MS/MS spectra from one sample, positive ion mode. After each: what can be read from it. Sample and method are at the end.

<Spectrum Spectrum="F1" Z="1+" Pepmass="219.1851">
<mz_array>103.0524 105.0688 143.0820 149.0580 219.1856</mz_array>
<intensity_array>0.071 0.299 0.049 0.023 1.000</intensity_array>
<ann>"" "C8H9+ loss of C6H14N2" "" "" "precursor"</ann>
</Spectrum>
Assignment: C14H23N2+; most likely C14H22N2 as [M+H]+. No structure assigned. RT = 2.9 min.
Candidates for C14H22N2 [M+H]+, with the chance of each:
0.08 2-(1,3-dihydroisoindol-2-yl)-N,N-diethylethanamine, CCN(CC)CCN1Cc2ccccc2C1
0.04 1-ethyl-4-[(4-methylphenyl)methyl]piperazine, CCN1CCN(Cc2ccc(C)cc2)CC1
0.88 not listed

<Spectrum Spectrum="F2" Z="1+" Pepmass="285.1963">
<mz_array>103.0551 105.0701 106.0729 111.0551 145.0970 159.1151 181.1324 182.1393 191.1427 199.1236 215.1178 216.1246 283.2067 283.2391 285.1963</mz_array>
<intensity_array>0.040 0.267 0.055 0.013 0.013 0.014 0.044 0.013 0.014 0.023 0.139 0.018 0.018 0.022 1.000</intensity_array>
<ann>"C8H7+ loss of C10H18N2O" "C8H9+ loss of C10H16N2O" "" "C5H7N2O+ loss of C13H18" "" "" "C10H17N2O+ loss of C8H8" "" "C13H19O+ loss of C5H6N2" "C13H15N2+ loss of C5H10O" "C13H15N2O+ loss of C5H10" "" "" "" "precursor"</ann>
</Spectrum>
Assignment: C18H25N2O+; most likely C18H24N2O as [M+H]+. No structure assigned. RT = 3.0 min

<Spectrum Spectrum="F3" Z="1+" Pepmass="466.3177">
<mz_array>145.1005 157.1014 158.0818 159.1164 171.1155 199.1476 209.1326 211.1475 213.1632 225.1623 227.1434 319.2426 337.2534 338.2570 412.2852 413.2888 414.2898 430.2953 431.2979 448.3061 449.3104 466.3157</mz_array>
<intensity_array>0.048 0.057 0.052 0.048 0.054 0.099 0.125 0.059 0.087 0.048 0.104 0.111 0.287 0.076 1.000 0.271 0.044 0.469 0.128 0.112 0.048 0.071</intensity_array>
<ann>"" "C12H13+" "C7H12NO3+ from *C(C)CCC(O)=NCC(=O)O" "C12H15+" "" "C15H19+" "C16H17+" "C16H19+" "C16H21+" "C17H21+" "C16H19O+" "C24H31+ loss of C2H13NO6" "C24H33O+ loss of C2H11NO5" "" "C26H38NO3+ loss of 3 H2O" "" "" "C26H40NO4+ loss of 2 H2O" "" "C26H42NO5+ loss of H2O" "" "precursor"</ann>
</Spectrum>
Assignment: [M+H]+ of glycocholic acid (C26H43NO6); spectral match. CC(CCC(O)=NCC(=O)O)C1CCC2C3C(O)CC4CC(O)CCC4(C)C3CC(O)C12C. RT = 3.0 min

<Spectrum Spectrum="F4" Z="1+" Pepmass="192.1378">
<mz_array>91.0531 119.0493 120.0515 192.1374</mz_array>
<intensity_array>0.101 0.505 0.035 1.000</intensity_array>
<ann>"C7H7+ loss of C5H11NO" "C8H7O+ loss of C4H11N" "" "precursor"</ann>
</Spectrum>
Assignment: Composition C12H18NO+; not identified further. RT = 3.2 min

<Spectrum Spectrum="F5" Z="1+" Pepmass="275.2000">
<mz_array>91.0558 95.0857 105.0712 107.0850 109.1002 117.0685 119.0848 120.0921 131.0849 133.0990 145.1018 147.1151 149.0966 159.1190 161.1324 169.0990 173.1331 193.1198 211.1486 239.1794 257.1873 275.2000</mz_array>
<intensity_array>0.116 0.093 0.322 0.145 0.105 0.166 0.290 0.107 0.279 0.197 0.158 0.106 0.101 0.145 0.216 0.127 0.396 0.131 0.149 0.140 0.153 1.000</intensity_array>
<ann>"" "C7H11+ loss of C11H16O2" "" "C8H11+ loss of C10H16O2" "C8H13+ loss of C10H14O2" "" "C9H11+ loss of C9H16O2" "" "C10H11+ loss of C8H16O2" "" "C11H13+ loss of C7H14O2" "" "C10H13O+ loss of C8H14O" "" "C12H17+ loss of C6H10O2" "" "C13H17+ loss of C5H10O2" "" "C16H19+ loss of C2H8O2" "C18H23+ loss of 2 H2O" "" "precursor"</ann>
</Spectrum>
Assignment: Composition C18H27O2+; not identified further. RT = 4.2 min

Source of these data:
Source: Cyanobacteria
Mass spectrometer: maXis
Study: Cyanobacteria Plate 32 33 34
Accession: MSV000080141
